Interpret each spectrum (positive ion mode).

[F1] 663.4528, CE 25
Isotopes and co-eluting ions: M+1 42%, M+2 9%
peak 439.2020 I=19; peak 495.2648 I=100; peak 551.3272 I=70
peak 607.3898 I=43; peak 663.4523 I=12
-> Fragment formulas: 607.3898 C38H56O4P+, 551.3272 C34H48O4P+, 495.2648 C30H40O4P+. [M+H]+ of Tris(2,4-di-tert-butylphenyl)phosphate (C42H63O4P); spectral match. CC(C)(C)c1ccc(OP(=O)(Oc2ccc(C(C)(C)C)cc2C(C)(C)C)Oc2ccc(C(C)(C)C)cc2C(C)(C)C)c(C(C)(C)C)c1. Class: Organic acids and derivatives / Organic phosphoric acids and derivatives. Retention time: 21.9 min.

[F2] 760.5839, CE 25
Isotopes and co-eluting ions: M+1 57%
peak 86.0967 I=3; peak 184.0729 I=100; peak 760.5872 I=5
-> C42H83NO8P+; most likely C42H82NO8P as [M+H]+. No structure assigned. Class: Glycerophospholipids. Estimated probability 0.94. Retention time: 21.9 min.

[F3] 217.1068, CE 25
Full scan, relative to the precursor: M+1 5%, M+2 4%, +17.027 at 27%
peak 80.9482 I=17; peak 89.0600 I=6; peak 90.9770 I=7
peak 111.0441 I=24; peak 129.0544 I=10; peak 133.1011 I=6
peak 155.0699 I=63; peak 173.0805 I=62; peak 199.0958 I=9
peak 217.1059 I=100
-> Fragments: 173.0805 C8H13O4+, 155.0699 C8H11O3+, 111.0441 C6H7O2+. Ion formula C10H17O5+; adduct and structure open. Estimated probability 0.95. Retention time: 21.9 min.

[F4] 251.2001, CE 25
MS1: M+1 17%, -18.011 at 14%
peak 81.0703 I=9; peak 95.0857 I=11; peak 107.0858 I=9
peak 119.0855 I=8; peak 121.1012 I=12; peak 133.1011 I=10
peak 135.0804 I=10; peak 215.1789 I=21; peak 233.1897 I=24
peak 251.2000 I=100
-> Main product ions: 233.1897 C16H25O+, 215.1789 C16H23+, 135.0804 C9H11O+, 133.1011 C10H13+, 121.1012 C9H13+, 95.0857 C7H11+. Ion formula C16H27O2+; adduct and structure open. Estimated probability 1.00. Retention time: 22.0 min.

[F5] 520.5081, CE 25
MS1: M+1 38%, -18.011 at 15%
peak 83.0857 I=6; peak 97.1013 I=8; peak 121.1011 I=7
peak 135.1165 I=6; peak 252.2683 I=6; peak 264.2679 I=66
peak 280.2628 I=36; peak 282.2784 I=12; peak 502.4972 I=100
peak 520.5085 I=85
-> Assigned ions: 502.4972 C34H64NO+, 280.2628 C18H34NO+, 264.2679 C18H34N+, 97.1013 C7H13+. ceramide; Cer 18:1;O2/16:0; C34H67NO3; [M+H-H2O]+. Retention time: 22.0 min.

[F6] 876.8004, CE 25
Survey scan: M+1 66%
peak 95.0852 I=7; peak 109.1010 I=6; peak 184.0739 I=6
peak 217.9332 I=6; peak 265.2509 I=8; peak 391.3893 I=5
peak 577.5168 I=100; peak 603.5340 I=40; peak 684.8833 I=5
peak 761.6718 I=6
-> Fragments: 603.5340 C39H71O4+, 95.0852 C7H11+. Lipid: TG 52:2 (C55H102O6, [M+NH4]+). Retention time: 22.0 min.

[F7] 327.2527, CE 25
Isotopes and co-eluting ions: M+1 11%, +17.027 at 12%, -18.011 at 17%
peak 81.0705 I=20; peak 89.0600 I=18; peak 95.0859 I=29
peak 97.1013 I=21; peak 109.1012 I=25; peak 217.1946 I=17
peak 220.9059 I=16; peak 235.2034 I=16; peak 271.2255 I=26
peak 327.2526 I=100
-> Assigned ions: 109.1012 C8H13+, 97.1013 C7H13+, 95.0859 C7H11+. Ion formula C19H35O4+; adduct and structure open. Estimated probability 0.97. Retention time: 22.0 min.

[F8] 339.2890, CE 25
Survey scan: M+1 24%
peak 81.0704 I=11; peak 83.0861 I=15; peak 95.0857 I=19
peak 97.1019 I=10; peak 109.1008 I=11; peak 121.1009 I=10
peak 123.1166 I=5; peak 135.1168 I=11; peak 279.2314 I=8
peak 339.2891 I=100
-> Ion formula C21H39O3+; adduct and structure open. Class: Glycerolipids. Estimated probability 1.00. Retention time: 22.0 min.

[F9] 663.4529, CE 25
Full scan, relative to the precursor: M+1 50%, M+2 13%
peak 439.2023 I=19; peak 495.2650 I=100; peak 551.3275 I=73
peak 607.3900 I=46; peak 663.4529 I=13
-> Fragment formulas: 607.3900 C38H56O4P+, 551.3275 C34H48O4P+, 495.2650 C30H40O4P+, 439.2023 C26H32O4P+. [M+H]+, C42H63O4P, CC(C)(C)c1ccc(OP(=O)(Oc2ccc(C(C)(C)C)cc2C(C)(C)C)Oc2ccc(C(C)(C)C)cc2C(C)(C)C)c(C(C)(C)C)c1, Tris(2,4-di-tert-butylphenyl)phosphate [level 2]. Retention time: 22.0 min.

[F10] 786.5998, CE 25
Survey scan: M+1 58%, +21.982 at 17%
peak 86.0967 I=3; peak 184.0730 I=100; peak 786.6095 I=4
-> Fragments are those of a phosphatidylcholine. Mass fits PC 36:2, C44H84NO8P, as [M+H]+. Retention time: 22.0 min.

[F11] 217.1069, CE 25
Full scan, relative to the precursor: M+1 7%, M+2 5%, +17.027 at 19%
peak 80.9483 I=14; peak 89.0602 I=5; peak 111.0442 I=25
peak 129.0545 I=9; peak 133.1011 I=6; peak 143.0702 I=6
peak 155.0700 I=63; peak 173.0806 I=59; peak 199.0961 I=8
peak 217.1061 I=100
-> Assigned ions: 173.0806 C8H13O4+, 155.0700 C8H11O3+, 129.0545 C6H9O3+, 111.0442 C6H7O2+. Ion formula C10H17O5+; adduct and structure open. Estimated probability 0.95. Retention time: 22.1 min.

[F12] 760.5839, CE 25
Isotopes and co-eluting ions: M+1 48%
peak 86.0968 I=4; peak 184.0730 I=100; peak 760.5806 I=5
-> C42H83NO8P+; most likely C42H82NO8P as [M+H]+. No structure assigned. Class: Glycerophospholipids. Estimated probability 0.94. Retention time: 22.1 min.

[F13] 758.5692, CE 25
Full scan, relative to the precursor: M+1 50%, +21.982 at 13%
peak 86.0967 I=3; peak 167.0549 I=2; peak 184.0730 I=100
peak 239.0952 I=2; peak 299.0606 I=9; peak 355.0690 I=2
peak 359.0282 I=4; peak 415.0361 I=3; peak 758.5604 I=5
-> Lipid: PC 34:2 (C42H80NO8P, [M+H]+). Sum composition; the individual chains are not resolved. Retention time: 22.1 min.

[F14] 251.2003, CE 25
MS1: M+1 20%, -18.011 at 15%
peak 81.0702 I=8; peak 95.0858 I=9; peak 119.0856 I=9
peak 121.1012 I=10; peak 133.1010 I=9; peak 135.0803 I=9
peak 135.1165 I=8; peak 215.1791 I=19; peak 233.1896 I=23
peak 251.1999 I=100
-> Peaks explained: 233.1896 C16H25O+, 215.1791 C16H23+. Ion formula C16H27O2+; adduct and structure open. Estimated probability 1.00. Retention time: 22.1 min.

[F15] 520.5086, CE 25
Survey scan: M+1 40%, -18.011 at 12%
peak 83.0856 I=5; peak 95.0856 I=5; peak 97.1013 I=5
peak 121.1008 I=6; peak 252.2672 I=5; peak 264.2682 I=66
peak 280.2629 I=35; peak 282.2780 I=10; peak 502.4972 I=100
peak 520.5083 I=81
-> Fragments: 502.4972 C34H64NO+, 280.2629 C18H34NO+, 264.2682 C18H34N+. Cer 18:1;O2/16:0, C34H67NO3, [M+H-H2O]+; ceramide by its class-specific fragments. Retention time: 22.1 min.

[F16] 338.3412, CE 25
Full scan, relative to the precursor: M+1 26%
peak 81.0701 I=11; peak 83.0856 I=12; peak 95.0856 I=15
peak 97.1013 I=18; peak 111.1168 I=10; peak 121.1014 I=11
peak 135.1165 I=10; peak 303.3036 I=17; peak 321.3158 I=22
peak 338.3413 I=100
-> Assigned ions: 321.3158 C22H41O+, 121.1014 C9H13+, 97.1013 C7H13+, 95.0856 C7H11+, 83.0856 C6H11+, 81.0701 C6H9+. Lipid FA 22:1 amide (C22H43NO, [M+H]+); chains and positions are not fixed. Estimated probability 0.94. Retention time: 22.1 min.

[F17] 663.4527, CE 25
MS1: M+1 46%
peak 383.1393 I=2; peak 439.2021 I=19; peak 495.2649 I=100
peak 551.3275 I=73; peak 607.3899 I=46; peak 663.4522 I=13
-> Main product ions: 551.3275 C34H48O4P+, 495.2649 C30H40O4P+. [M+H]+, C42H63O4P, CC(C)(C)c1ccc(OP(=O)(Oc2ccc(C(C)(C)C)cc2C(C)(C)C)Oc2ccc(C(C)(C)C)cc2C(C)(C)C)c(C(C)(C)C)c1, Tris(2,4-di-tert-butylphenyl)phosphate [level 2]. Belongs to Organic acids and derivatives > Organic phosphoric acids and derivatives. Retention time: 22.1 min.

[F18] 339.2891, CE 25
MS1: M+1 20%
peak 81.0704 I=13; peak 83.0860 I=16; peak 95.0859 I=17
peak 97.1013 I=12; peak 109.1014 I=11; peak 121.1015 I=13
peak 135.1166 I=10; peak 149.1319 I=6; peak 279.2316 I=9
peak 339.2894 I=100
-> Assigned ions: 121.1015 C9H13+, 109.1014 C8H13+, 97.1013 C7H13+, 95.0859 C7H11+, 83.0860 C6H11+, 81.0704 C6H9+. Ion formula C21H39O3+; adduct and structure open. Class: Glycerolipids. Estimated probability 1.00. Retention time: 22.2 min.

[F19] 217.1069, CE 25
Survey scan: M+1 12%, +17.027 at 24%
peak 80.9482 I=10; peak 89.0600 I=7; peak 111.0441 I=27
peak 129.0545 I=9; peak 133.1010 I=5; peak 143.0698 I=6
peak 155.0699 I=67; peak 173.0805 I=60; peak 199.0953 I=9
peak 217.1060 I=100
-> Fragments: 173.0805 C8H13O4+, 155.0699 C8H11O3+, 129.0545 C6H9O3+, 111.0441 C6H7O2+. Ion formula C10H17O5+; adduct and structure open. Estimated probability 0.95. Retention time: 22.2 min.

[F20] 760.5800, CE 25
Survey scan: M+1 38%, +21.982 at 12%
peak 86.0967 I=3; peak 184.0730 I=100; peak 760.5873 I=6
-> C42H83NO8P+; most likely C42H82NO8P as [M+H]+. No structure assigned. Estimated probability 0.94. Retention time: 22.2 min.

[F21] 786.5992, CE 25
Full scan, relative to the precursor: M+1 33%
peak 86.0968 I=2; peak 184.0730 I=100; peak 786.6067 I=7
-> [M+H]+ of PC 36:2, C44H84NO8P (rule-based lipid annotation). Retention time: 22.2 min.

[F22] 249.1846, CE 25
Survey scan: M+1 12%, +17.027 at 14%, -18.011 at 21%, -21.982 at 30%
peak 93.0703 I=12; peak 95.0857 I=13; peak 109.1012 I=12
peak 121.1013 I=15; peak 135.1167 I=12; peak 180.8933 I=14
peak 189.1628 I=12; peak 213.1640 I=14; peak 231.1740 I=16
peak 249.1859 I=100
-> Assigned ions: 231.1740 C16H23O+, 121.1013 C9H13+. Ion formula C16H25O2+; adduct and structure open. Estimated probability 1.00. Retention time: 22.2 min.

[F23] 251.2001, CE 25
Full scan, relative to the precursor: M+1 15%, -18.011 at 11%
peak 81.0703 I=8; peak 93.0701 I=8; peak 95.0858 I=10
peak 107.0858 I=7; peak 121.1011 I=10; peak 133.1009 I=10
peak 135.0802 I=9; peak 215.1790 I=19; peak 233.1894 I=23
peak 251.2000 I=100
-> Peaks explained: 233.1894 C16H25O+, 215.1790 C16H23+, 135.0802 C9H11O+, 133.1009 C10H13+, 121.1011 C9H13+, 95.0858 C7H11+. Ion formula C16H27O2+; adduct and structure open. Estimated probability 1.00. Retention time: 22.2 min.

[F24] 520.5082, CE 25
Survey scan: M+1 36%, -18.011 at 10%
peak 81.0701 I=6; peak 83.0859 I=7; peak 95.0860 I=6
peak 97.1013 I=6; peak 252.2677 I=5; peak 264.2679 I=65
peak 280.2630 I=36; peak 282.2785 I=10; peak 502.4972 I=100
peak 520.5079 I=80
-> Main product ions: 502.4972 C34H64NO+, 282.2785 C18H36NO+, 280.2630 C18H34NO+, 264.2679 C18H34N+. [M+H-H2O]+ of Cer 18:1;O2/16:0, C34H67NO3 (rule-based lipid annotation). Retention time: 22.2 min.

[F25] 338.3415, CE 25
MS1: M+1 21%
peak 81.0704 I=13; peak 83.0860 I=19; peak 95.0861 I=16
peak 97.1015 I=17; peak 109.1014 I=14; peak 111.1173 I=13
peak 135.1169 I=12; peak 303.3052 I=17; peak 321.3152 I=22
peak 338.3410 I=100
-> Assigned ions: 321.3152 C22H41O+, 83.0860 C6H11+. Lipid FA 22:1 amide (C22H43NO, [M+H]+); chains and positions are not fixed. Estimated probability 0.94. Retention time: 22.2 min.

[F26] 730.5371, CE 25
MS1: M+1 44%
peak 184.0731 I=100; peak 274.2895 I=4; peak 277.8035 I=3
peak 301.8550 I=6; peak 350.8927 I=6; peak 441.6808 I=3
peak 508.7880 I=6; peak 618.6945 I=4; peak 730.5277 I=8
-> PC 32:2, C40H76NO8P, [M+H]+; phosphatidylcholine by its class-specific fragments. Retention time: 22.2 min.

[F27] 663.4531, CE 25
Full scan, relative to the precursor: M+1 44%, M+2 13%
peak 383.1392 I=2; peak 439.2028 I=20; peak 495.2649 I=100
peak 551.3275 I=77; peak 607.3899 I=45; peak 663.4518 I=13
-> Assigned ions: 607.3899 C38H56O4P+, 551.3275 C34H48O4P+, 495.2649 C30H40O4P+, 439.2028 C26H32O4P+. Tris(2,4-di-tert-butylphenyl)phosphate, C42H63O4P, [M+H]+, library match (level 2). SMILES CC(C)(C)c1ccc(OP(=O)(Oc2ccc(C(C)(C)C)cc2C(C)(C)C)Oc2ccc(C(C)(C)C)cc2C(C)(C)C)c(C(C)(C)C)c1 A positional isomer or stereoisomer could give the same spectrum. Belongs to Organic acids and derivatives > Organic phosphoric acids and derivatives. Retention time: 22.3 min.

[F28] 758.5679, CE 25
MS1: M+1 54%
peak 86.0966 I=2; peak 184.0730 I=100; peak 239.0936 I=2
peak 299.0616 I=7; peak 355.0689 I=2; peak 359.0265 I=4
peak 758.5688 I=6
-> [M+H]+ of PC 34:2, C42H80NO8P (rule-based lipid annotation). Retention time: 22.3 min.

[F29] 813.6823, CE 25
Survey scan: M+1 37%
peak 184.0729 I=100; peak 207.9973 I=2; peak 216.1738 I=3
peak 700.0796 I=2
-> [M+H]+ of SM 42:2;O2, C47H93N2O6P (rule-based lipid annotation). Retention time: 22.3 min.

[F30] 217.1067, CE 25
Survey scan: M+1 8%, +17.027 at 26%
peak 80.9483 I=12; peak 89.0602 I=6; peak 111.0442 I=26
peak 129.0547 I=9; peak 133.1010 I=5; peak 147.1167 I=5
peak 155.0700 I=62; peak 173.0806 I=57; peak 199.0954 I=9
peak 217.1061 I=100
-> Main product ions: 173.0806 C8H13O4+, 155.0700 C8H11O3+, 111.0442 C6H7O2+. Ion formula C10H17O5+; adduct and structure open. Estimated probability 0.95. Retention time: 22.3 min.

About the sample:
Sample origin: Homo sapiens
MS platform: ABI Sciex 6600 TripleTOF
Strain: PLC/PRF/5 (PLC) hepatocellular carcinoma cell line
Genotype: wild type
Material: Cultured cells
Sample: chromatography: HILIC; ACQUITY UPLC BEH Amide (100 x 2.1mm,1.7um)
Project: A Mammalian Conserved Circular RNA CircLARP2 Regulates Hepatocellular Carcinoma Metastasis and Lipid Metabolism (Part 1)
